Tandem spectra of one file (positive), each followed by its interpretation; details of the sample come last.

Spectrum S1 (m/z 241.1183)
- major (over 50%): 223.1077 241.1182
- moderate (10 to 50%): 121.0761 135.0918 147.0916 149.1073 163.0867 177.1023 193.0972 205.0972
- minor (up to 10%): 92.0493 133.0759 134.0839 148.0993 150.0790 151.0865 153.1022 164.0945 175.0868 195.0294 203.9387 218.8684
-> C11H17N2O4+; most likely C11H16N2O4 as [M+H]+. No structure assigned. Class: Diazines. Eluted at 217 s. Energy setting: 40.
Fragment ions: 92.0493 C6H6N+ | 121.0761 C7H9N2+ | 133.0759 C8H9N2+ | 135.0918 C8H11N2+ | 147.0916 C9H11N2+ | 149.1073 C9H13N2+ | 151.0865 C8H11N2O+ | 153.1022 C8H13N2O+ | 163.0867 C9H11N2O+ | 175.0868 C10H11N2O+ | 177.1023 C10H13N2O+ | 193.0972 C10H13N2O2+ | 205.0972 C11H13N2O2+ | 223.1077 C11H15N2O3+ | 241.1182 C11H17N2O4+ precursor
Ranked candidates for C11H16N2O4 [M+H]+: 1-[5-[(E)-prop-1-enyl]pyrazin-2-yl]butane-1,2,3,4-tetrol, CC=Cc1cnc(C(O)C(O)C(O)CO)cn1 0.08 | 3-[3,6-bis(2-hydroxyethyl)pyrazin-2-yl]propanoic acid, O=C(O)CCc1nc(CCO)cnc1CCO 0.05 | none of these 0.87

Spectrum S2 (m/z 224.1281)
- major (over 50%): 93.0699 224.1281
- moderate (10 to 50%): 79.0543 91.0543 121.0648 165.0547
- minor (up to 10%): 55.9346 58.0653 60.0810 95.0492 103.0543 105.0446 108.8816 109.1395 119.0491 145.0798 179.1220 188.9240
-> The ion is C12H18NO3+. Eluted at 219 s. Energy setting: 40.
Fragment ions: 58.0653 C3H8N+ | 60.0810 C3H10N+ | 79.0543 C6H7+ | 91.0543 C7H7+ | 93.0699 C7H9+ | 95.0492 C6H7O+ | 103.0543 C8H7+ | 119.0491 C8H7O+ | 121.0648 C8H9O+ | 165.0547 C9H9O3+ | 224.1281 C12H18NO3+ precursor
Ranked candidates for C12H18NO3 [M]+: tyrosine betaine, C[N+](C)(C)C(Cc1ccc(O)cc1)C(=O)O 0.10 | C[N+](C)(C)CC(OC(=O)O)c1ccccc1 (in silico) 0.05 | none of these 0.85

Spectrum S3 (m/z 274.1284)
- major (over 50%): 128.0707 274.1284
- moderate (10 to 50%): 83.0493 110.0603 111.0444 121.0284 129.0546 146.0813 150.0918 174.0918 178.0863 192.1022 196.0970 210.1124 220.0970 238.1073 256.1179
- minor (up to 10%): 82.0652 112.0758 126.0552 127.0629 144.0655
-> C12H20NO6+; most likely C12H19NO6 as [M+H]+. No structure assigned. Eluted at 222 s. Energy setting: 40.
Fragment ions: 82.0652 C5H8N+ | 83.0493 C5H7O+ | 110.0603 C6H8NO+ | 111.0444 C6H7O2+ | 112.0758 C6H10NO+ | 121.0284 C7H5O2+ | 126.0552 C6H8NO2+ | 128.0707 C6H10NO2+ | 129.0546 C6H9O3+ | 144.0655 C6H10NO3+ | 146.0813 C6H12NO3+ | 150.0918 C9H12NO+ | 174.0918 C11H12NO+ | 178.0863 C10H12NO2+ | 192.1022 C11H14NO2+ | 196.0970 C10H14NO3+ | 210.1124 C11H16NO3+ | 220.0970 C12H14NO3+ | 238.1073 C12H16NO4+ | 256.1179 C12H18NO5+ | 274.1284 C12H20NO6+ precursor

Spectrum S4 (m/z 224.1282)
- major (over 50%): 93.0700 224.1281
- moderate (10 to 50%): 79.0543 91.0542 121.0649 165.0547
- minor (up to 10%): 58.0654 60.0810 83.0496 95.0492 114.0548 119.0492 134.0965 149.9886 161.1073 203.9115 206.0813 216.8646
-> The ion is C12H18NO3+. Eluted at 222 s. Energy setting: 40.
Fragment ions: 58.0654 C3H8N+ | 60.0810 C3H10N+ | 79.0543 C6H7+ | 91.0542 C7H7+ | 93.0700 C7H9+ | 95.0492 C6H7O+ | 114.0548 C5H8NO2+ | 119.0492 C8H7O+ | 121.0649 C8H9O+ | 165.0547 C9H9O3+ | 224.1281 C12H18NO3+ precursor
Ranked candidates for C12H18NO3 [M]+: tyrosine betaine, C[N+](C)(C)C(Cc1ccc(O)cc1)C(=O)O 0.10 | C[N+](C)(C)CC(OC(=O)O)c1ccccc1 (in silico) 0.05 | none of these 0.85

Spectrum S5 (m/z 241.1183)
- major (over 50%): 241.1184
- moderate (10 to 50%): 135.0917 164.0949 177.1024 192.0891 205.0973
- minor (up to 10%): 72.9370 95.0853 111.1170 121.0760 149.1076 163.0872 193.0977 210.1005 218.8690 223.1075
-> C11H17N2O4+; most likely C11H16N2O4 as [M+H]+. No structure assigned. Class: Diazines. Eluted at 225 s. Energy setting: 40.
Fragment ions: 95.0853 C7H11+ | 111.1170 C8H15+ | 121.0760 C7H9N2+ | 135.0917 C8H11N2+ | 149.1076 C9H13N2+ | 163.0872 C9H11N2O+ | 164.0949 C9H12N2O+• | 177.1024 C10H13N2O+ | 192.0891 C10H12N2O2+• | 193.0977 C10H13N2O2+ | 205.0973 C11H13N2O2+ | 210.1005 C10H14N2O3+• | 223.1075 C11H15N2O3+ | 241.1184 C11H17N2O4+ precursor
Ranked candidates for C11H16N2O4 [M+H]+: 1-[5-[(E)-prop-1-enyl]pyrazin-2-yl]butane-1,2,3,4-tetrol, CC=Cc1cnc(C(O)C(O)C(O)CO)cn1 0.08 | 3-[3,6-bis(2-hydroxyethyl)pyrazin-2-yl]propanoic acid, O=C(O)CCc1nc(CCO)cnc1CCO 0.05 | none of these 0.87

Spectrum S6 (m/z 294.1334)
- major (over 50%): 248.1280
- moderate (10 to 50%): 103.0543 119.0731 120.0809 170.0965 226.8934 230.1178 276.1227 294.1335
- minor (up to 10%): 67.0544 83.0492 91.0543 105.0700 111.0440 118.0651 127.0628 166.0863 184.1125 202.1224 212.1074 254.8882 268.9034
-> C15H20NO5+; most likely C15H19NO5 as [M+H]+. No structure assigned. Class: Carboxylic acids and derivatives. Eluted at 226 s. Energy setting: 40.
Fragment ions: 67.0544 C5H7+ | 83.0492 C5H7O+ | 91.0543 C7H7+ | 103.0543 C8H7+ | 105.0700 C8H9+ | 111.0440 C6H7O2+ | 118.0651 C8H8N+ | 119.0731 C8H9N+• | 120.0809 C8H10N+ | 166.0863 C9H12NO2+ | 170.0965 C12H12N+ | 184.1125 C13H14N+ | 202.1224 C13H16NO+ | 212.1074 C14H14NO+ | 230.1178 C14H16NO2+ | 248.1280 C14H18NO3+ | 276.1227 C15H18NO4+ | 294.1335 C15H20NO5+ precursor

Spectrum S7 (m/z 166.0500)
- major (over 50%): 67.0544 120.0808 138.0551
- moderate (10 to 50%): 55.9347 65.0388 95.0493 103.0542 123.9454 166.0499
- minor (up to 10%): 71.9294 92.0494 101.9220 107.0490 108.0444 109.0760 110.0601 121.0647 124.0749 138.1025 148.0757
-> The ion is C8H8NO3+. Eluted at 226 s. Energy setting: 40.
Fragment ions: 65.0388 C5H5+ | 67.0544 C5H7+ | 92.0494 C6H6N+ | 95.0493 C6H7O+ | 107.0490 C7H7O+ | 108.0444 C6H6NO+ | 110.0601 C6H8NO+ | 138.0551 C7H8NO2+ | 166.0499 C8H8NO3+ precursor

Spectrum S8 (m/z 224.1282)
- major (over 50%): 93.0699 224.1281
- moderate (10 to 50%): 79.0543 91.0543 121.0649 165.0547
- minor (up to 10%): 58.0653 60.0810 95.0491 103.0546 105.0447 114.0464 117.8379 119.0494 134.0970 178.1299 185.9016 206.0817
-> The ion is C12H18NO3+. Eluted at 226 s. Energy setting: 40.
Fragment ions: 58.0653 C3H8N+ | 60.0810 C3H10N+ | 79.0543 C6H7+ | 91.0543 C7H7+ | 93.0699 C7H9+ | 95.0491 C6H7O+ | 103.0546 C8H7+ | 119.0494 C8H7O+ | 121.0649 C8H9O+ | 165.0547 C9H9O3+ | 224.1281 C12H18NO3+ precursor
Ranked candidates for C12H18NO3 [M]+: tyrosine betaine, C[N+](C)(C)C(Cc1ccc(O)cc1)C(=O)O 0.10 | C[N+](C)(C)CC(OC(=O)O)c1ccccc1 (in silico) 0.05 | none of these 0.85

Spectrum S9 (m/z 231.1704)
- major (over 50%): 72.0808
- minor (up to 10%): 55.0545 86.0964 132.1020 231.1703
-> C11H23N2O3+; most likely C11H22N2O3 as [M+H]+. No structure assigned. Class: Carboxylic acids and derivatives. Eluted at 227 s. Energy setting: 40.
Fragment ions: 55.0545 C4H7+ | 72.0808 C4H10N+ | 86.0964 C5H12N+ | 132.1020 C6H14NO2+ | 231.1703 C11H23N2O3+ precursor
Ranked candidates for C11H22N2O3 [M+H]+: Valylleucine, CC(C)CC(NC(=O)C(N)C(C)C)C(=O)O 0.08 | ValylIsoleucine, CCC(C)C(NC(=O)C(N)C(C)C)C(=O)O 0.05 | none of these 0.87

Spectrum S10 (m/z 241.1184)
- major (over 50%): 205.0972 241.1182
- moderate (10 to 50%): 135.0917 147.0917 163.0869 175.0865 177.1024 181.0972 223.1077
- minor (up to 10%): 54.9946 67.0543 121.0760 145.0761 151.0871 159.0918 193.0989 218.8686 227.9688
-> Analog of Palythazine (OCC1Cc2nc3c(nc2CO1)CC(CO)OC3); mass difference -12.0000, -C. (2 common, 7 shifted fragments) That gives C11H16N2O4 ([M+H]+). Treat the relationship as a lead only. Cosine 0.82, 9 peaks. Eluted at 229 s. Energy setting: 40.
Fragment ions: 135.0917 C8H11N2+ | 145.0761 C9H9N2+ | 147.0917 C9H11N2+ | 159.0918 C10H11N2+ | 163.0869 C9H11N2O+ | 175.0865 C10H11N2O+ | 177.1024 C10H13N2O+ | 181.0972 C9H13N2O2+ | 205.0972 C11H13N2O2+ | 223.1077 C11H15N2O3+ | 241.1182 C11H17N2O4+ precursor

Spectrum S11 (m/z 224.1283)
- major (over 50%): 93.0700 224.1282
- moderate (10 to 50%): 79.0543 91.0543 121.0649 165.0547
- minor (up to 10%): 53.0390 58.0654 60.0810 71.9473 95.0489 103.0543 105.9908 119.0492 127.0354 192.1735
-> The ion is C12H18NO3+. Eluted at 230 s. Energy setting: 40.
Fragment ions: 58.0654 C3H8N+ | 60.0810 C3H10N+ | 79.0543 C6H7+ | 91.0543 C7H7+ | 93.0700 C7H9+ | 95.0489 C6H7O+ | 103.0543 C8H7+ | 119.0492 C8H7O+ | 121.0649 C8H9O+ | 165.0547 C9H9O3+ | 224.1282 C12H18NO3+ precursor
Ranked candidates for C12H18NO3 [M]+: tyrosine betaine, C[N+](C)(C)C(Cc1ccc(O)cc1)C(=O)O 0.10 | C[N+](C)(C)CC(OC(=O)O)c1ccccc1 (in silico) 0.05 | none of these 0.85

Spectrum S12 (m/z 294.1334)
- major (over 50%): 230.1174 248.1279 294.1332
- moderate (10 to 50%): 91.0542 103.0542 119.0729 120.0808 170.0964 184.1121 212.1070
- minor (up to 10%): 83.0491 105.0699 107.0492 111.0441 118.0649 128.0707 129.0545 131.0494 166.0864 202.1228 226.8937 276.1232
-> C15H20NO5+; most likely C15H19NO5 as [M+H]+. No structure assigned. Class: Carboxylic acids and derivatives. Eluted at 233 s. Energy setting: 40.
Fragment ions: 83.0491 C5H7O+ | 91.0542 C7H7+ | 103.0542 C8H7+ | 105.0699 C8H9+ | 107.0492 C7H7O+ | 111.0441 C6H7O2+ | 119.0729 C8H9N+• | 120.0808 C8H10N+ | 128.0707 C6H10NO2+ | 129.0545 C6H9O3+ | 166.0864 C9H12NO2+ | 170.0964 C12H12N+ | 184.1121 C13H14N+ | 212.1070 C14H14NO+ | 230.1174 C14H16NO2+ | 248.1279 C14H18NO3+ | 276.1232 C15H18NO4+ | 294.1332 C15H20NO5+ precursor

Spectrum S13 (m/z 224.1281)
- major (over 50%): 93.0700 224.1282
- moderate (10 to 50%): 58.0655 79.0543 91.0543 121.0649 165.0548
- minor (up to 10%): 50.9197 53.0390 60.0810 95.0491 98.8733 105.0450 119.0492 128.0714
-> The ion is C12H18NO3+. Eluted at 234 s. Energy setting: 40.
Fragment ions: 58.0655 C3H8N+ | 60.0810 C3H10N+ | 79.0543 C6H7+ | 91.0543 C7H7+ | 93.0700 C7H9+ | 95.0491 C6H7O+ | 119.0492 C8H7O+ | 121.0649 C8H9O+ | 165.0548 C9H9O3+ | 224.1282 C12H18NO3+ precursor
Ranked candidates for C12H18NO3 [M]+: tyrosine betaine, C[N+](C)(C)C(Cc1ccc(O)cc1)C(=O)O 0.10 | C[N+](C)(C)CC(OC(=O)O)c1ccccc1 (in silico) 0.05 | none of these 0.85

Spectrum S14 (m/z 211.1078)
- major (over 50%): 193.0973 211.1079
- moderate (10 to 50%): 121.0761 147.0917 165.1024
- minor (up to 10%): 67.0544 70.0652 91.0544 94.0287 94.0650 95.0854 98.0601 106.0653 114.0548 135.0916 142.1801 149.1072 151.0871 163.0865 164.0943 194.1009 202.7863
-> C10H15N2O3+; most likely C10H14N2O3 as [M+H]+. No structure assigned. Eluted at 234 s. Energy setting: 40.
Fragment ions: 70.0652 C4H8N+ | 121.0761 C7H9N2+ | 135.0916 C8H11N2+ | 147.0917 C9H11N2+ | 151.0871 C8H11N2O+ | 163.0865 C9H11N2O+ | 165.1024 C9H13N2O+ | 193.0973 C10H13N2O2+ | 211.1079 C10H15N2O3+ precursor

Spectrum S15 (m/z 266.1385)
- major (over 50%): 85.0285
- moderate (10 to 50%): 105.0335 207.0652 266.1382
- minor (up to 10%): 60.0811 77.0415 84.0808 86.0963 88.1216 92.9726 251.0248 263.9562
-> The ion is C14H20NO4+. Eluted at 235 s. Energy setting: 40.
Fragment ions: 60.0811 C3H10N+ | 84.0808 C5H10N+ | 85.0285 C4H5O2+ | 86.0963 C5H12N+ | 105.0335 C7H5O+ | 207.0652 C11H11O4+ | 266.1382 C14H20NO4+ precursor

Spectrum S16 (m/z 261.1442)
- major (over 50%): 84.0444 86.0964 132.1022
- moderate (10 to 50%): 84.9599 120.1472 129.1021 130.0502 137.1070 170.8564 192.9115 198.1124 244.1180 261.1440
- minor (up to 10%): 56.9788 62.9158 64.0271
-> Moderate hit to gamma-Glutamylleucine, CC(C)CC(N=C(O)CCC(N)C(=O)O)C(=O)O; C11H20N2O5 as [M+H]+. The formula is firmer than the structure. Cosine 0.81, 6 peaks. Eluted at 236 s. Energy setting: 40.
Fragment ions: 84.0444 C4H6NO+ | 86.0964 C5H12N+ | 130.0502 C5H8NO3+ | 132.1022 C6H14NO2+ | 198.1124 C10H16NO3+ | 244.1180 C11H18NO5+ | 261.1440 C11H21N2O5+ precursor

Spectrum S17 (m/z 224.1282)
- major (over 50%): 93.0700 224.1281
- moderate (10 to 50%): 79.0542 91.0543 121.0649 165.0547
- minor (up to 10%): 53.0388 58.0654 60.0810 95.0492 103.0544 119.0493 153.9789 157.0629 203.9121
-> The ion is C12H18NO3+. Eluted at 238 s. Energy setting: 40.
Fragment ions: 58.0654 C3H8N+ | 60.0810 C3H10N+ | 79.0542 C6H7+ | 91.0543 C7H7+ | 93.0700 C7H9+ | 95.0492 C6H7O+ | 103.0544 C8H7+ | 119.0493 C8H7O+ | 121.0649 C8H9O+ | 165.0547 C9H9O3+ | 224.1281 C12H18NO3+ precursor
Ranked candidates for C12H18NO3 [M]+: tyrosine betaine, C[N+](C)(C)C(Cc1ccc(O)cc1)C(=O)O 0.10 | C[N+](C)(C)CC(OC(=O)O)c1ccccc1 (in silico) 0.05 | none of these 0.85

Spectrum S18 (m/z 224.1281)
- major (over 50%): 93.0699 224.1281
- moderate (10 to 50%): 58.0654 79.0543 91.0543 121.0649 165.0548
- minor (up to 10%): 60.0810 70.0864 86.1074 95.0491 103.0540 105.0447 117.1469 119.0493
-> The ion is C12H18NO3+. Eluted at 241 s. Energy setting: 40.
Fragment ions: 58.0654 C3H8N+ | 60.0810 C3H10N+ | 79.0543 C6H7+ | 91.0543 C7H7+ | 93.0699 C7H9+ | 95.0491 C6H7O+ | 103.0540 C8H7+ | 119.0493 C8H7O+ | 121.0649 C8H9O+ | 165.0548 C9H9O3+ | 224.1281 C12H18NO3+ precursor
Ranked candidates for C12H18NO3 [M]+: tyrosine betaine, C[N+](C)(C)C(Cc1ccc(O)cc1)C(=O)O 0.10 | C[N+](C)(C)CC(OC(=O)O)c1ccccc1 (in silico) 0.05 | none of these 0.85

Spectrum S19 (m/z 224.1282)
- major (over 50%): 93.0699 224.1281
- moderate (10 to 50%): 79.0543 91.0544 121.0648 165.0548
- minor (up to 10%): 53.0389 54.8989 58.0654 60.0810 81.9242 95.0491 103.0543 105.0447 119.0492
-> The ion is C12H18NO3+. Eluted at 244 s. Energy setting: 40.
Fragment ions: 58.0654 C3H8N+ | 60.0810 C3H10N+ | 79.0543 C6H7+ | 91.0544 C7H7+ | 93.0699 C7H9+ | 95.0491 C6H7O+ | 103.0543 C8H7+ | 119.0492 C8H7O+ | 121.0648 C8H9O+ | 165.0548 C9H9O3+ | 224.1281 C12H18NO3+ precursor
Ranked candidates for C12H18NO3 [M]+: tyrosine betaine, C[N+](C)(C)C(Cc1ccc(O)cc1)C(=O)O 0.10 | C[N+](C)(C)CC(OC(=O)O)c1ccccc1 (in silico) 0.05 | none of these 0.85

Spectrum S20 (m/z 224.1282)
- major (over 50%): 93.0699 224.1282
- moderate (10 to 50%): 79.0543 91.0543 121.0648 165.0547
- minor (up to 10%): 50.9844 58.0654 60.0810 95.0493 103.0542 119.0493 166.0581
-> The ion is C12H18NO3+. Eluted at 248 s. Energy setting: 40.
Fragment ions: 58.0654 C3H8N+ | 60.0810 C3H10N+ | 79.0543 C6H7+ | 91.0543 C7H7+ | 93.0699 C7H9+ | 95.0493 C6H7O+ | 103.0542 C8H7+ | 119.0493 C8H7O+ | 121.0648 C8H9O+ | 165.0547 C9H9O3+ | 224.1282 C12H18NO3+ precursor
Ranked candidates for C12H18NO3 [M]+: tyrosine betaine, C[N+](C)(C)C(Cc1ccc(O)cc1)C(=O)O 0.10 | C[N+](C)(C)CC(OC(=O)O)c1ccccc1 (in silico) 0.05 | none of these 0.85

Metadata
Organism or sample type: Homo sapiens
Acquired on: Thermo Q Exactive HF-X Orbitrap
Treatment: beta-glucan
Material: monocytes (cultured cells)
Method: reversed phase C18, positive mode
Run details: chromatography: Reversed phase; ACQUITY UPLC BEH C18 (100 x 2.1mm,1.7um); sample source: Cultured cells
Project: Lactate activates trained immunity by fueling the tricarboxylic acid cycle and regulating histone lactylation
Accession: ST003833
